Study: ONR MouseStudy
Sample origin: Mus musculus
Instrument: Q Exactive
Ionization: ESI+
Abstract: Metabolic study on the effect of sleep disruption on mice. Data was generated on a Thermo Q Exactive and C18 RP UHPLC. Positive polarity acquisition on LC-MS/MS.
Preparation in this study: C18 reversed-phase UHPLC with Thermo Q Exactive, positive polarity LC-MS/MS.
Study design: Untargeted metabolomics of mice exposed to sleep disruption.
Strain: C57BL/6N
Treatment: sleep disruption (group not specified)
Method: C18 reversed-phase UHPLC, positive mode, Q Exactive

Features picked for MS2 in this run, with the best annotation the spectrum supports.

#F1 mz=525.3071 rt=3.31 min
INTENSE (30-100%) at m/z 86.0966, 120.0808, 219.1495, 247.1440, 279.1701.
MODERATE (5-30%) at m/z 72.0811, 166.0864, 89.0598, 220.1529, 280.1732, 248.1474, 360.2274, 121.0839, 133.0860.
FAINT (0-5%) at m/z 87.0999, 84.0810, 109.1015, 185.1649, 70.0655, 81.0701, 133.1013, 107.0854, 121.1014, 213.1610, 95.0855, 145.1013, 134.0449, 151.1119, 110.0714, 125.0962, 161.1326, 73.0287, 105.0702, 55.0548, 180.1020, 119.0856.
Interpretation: Main product ions: 219.1495 C13H19N2O+, 120.0808 C8H10N+, 86.0966 C5H12N+. Likely formula C29H40N4O5 ([M+H]+, ion C29H41N4O5+). Confidence 0.93.

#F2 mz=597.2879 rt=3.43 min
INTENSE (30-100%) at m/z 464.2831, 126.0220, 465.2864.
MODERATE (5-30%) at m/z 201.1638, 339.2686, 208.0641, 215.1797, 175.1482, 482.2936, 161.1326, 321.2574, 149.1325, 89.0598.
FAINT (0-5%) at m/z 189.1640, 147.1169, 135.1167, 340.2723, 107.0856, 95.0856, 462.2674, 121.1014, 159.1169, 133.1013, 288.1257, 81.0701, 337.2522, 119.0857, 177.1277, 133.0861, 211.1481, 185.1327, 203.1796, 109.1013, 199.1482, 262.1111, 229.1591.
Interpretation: Taurochenodeoxycholic acid 3-sulfate, CC(CCC(=O)NCCS(=O)(=O)O)C1CCC2C3C(O)CC4CC(OS(=O)(=O)O)CCC4(C)C3CCC12C or a close isomer (C26H45NO9S2, [M+NH4]+). Likely class: Steroids and steroid derivatives. Confidence 0.91.
Candidates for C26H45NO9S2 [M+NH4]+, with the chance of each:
  38% Taurochenodeoxycholic acid 3-sulfate, CC(CCC(=O)NCCS(=O)(=O)O)C1CCC2C3C(O)CC4CC(OS(=O)(=O)O)CCC4(C)C3CCC12C
  12% Taurochenodeoxycholic acid 7-sulfate, CC(CCC(=O)NCCS(=O)(=O)O)C1CCC2C3C(OS(=O)(=O)O)CC4CC(O)CCC4(C)C3CCC12C
  9% taurodeoxycholic acid 3-sulfate, CC(CCC(=O)NCCS(=O)(=O)O)C1CCC2C3CCC4CC(OS(=O)(=O)O)CCC4(C)C3CC(O)C12C
  41% none of these

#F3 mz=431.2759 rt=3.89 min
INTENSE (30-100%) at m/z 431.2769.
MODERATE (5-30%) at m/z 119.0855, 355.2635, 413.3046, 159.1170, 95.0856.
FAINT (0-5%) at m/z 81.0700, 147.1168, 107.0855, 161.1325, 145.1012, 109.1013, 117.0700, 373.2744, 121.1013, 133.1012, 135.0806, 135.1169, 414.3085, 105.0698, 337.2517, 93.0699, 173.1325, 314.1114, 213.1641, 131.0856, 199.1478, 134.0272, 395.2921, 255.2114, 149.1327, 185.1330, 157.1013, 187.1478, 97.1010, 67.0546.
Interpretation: Likely formula C24H40O5 ([M+Na]+, ion C24H40NaO5+). Confidence 0.96.

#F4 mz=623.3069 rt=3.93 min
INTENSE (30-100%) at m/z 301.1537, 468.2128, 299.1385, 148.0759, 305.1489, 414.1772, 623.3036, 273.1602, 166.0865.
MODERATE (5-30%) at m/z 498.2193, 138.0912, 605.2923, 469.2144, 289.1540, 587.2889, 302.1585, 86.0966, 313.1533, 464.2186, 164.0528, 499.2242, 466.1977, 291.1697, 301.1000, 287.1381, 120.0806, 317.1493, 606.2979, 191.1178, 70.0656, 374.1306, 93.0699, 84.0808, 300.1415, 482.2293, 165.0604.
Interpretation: Likely formula C33H42N4O8 ([M+H]+, ion C33H43N4O8+). Confidence 0.93.

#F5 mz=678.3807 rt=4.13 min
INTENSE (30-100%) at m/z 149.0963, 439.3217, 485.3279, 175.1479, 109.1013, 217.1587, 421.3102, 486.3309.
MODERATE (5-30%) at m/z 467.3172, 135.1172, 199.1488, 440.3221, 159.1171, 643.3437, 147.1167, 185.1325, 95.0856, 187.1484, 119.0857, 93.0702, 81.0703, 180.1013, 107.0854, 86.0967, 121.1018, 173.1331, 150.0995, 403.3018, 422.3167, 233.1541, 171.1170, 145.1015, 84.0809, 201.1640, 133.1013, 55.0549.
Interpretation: Likely formula C36H52O11 ([M+NH4]+, ion C36H56NO11+). Confidence 0.98.

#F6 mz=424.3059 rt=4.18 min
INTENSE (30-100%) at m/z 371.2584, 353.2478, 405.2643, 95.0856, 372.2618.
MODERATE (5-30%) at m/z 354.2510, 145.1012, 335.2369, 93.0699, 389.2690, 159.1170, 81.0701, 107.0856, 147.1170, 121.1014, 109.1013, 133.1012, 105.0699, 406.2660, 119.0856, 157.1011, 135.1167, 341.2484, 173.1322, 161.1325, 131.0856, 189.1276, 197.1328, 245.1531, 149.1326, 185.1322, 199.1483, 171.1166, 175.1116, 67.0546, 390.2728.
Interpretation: Ion formula C24H42NO5+; adduct and structure open. Likely class: Steroids and steroid derivatives. Confidence 1.00.

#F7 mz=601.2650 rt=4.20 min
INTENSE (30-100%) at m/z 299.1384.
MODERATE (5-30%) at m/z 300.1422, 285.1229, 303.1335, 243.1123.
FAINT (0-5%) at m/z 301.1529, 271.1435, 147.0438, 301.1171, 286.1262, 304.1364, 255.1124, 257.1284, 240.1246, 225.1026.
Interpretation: Main product ions: 303.1335 C16H19N2O4+, 299.1384 C17H19N2O3+, 285.1229 C16H17N2O3+, 243.1123 C14H15N2O2+. Ion formula C33H37N4O7+; adduct and structure open. Likely class: Tetrapyrroles and derivatives. Confidence 0.95.

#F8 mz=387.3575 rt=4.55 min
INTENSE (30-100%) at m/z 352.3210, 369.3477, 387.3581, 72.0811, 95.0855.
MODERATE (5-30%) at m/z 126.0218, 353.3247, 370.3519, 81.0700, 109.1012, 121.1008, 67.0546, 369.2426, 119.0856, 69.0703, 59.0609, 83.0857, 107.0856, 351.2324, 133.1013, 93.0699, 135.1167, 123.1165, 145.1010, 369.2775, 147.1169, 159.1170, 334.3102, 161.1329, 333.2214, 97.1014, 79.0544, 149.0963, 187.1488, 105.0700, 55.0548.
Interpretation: Main product ions: 369.3477 C22H45N2O2+, 352.3210 C22H42NO2+, 95.0855 C7H11+, 72.0811 C4H10N+. Likely formula C22H46N2O3 ([M+H]+, ion C22H47N2O3+). Confidence 0.92.

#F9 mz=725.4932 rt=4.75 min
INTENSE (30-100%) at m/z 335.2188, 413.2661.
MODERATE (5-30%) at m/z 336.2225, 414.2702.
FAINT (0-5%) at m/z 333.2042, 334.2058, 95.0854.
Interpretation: Unknown.

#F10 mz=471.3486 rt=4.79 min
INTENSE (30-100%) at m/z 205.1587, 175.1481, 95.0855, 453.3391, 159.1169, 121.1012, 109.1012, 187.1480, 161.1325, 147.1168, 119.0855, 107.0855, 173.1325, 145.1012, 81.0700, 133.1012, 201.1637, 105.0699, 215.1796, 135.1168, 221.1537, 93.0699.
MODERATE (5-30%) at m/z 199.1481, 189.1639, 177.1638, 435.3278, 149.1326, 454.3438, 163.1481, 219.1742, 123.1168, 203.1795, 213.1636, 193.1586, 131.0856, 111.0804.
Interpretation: Likely formula C30H46O4 ([M+H]+, ion C30H47O4+). Likely class: Prenol lipids. Confidence 0.95.
Candidates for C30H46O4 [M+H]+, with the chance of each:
  10% C=C(C)C1CCC2(C(=O)O)CCC3(C)C(CCC4C5(C)CCC(=O)C(C)(C)C5C(O)CC43C)C12
  7% Gypsogenin, CC1(C)CCC2(C(=O)O)CCC3(C)C(=CCC4C5(C)CCC(O)C(C)(C=O)C5CCC43C)C2C1
  83% none of these

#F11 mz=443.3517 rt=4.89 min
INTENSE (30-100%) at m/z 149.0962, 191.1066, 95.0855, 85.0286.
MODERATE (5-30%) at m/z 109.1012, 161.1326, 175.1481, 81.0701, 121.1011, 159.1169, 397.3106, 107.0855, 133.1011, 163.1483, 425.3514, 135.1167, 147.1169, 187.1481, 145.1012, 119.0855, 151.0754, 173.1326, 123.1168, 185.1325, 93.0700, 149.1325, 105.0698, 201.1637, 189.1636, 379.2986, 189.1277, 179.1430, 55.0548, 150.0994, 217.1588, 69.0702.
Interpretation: Peaks explained: 191.1066 C12H15O2+, 149.0962 C10H13O+, 95.0855 C7H11+. Likely formula C29H46O3 ([M+H]+, ion C29H47O3+). Confidence 0.78.
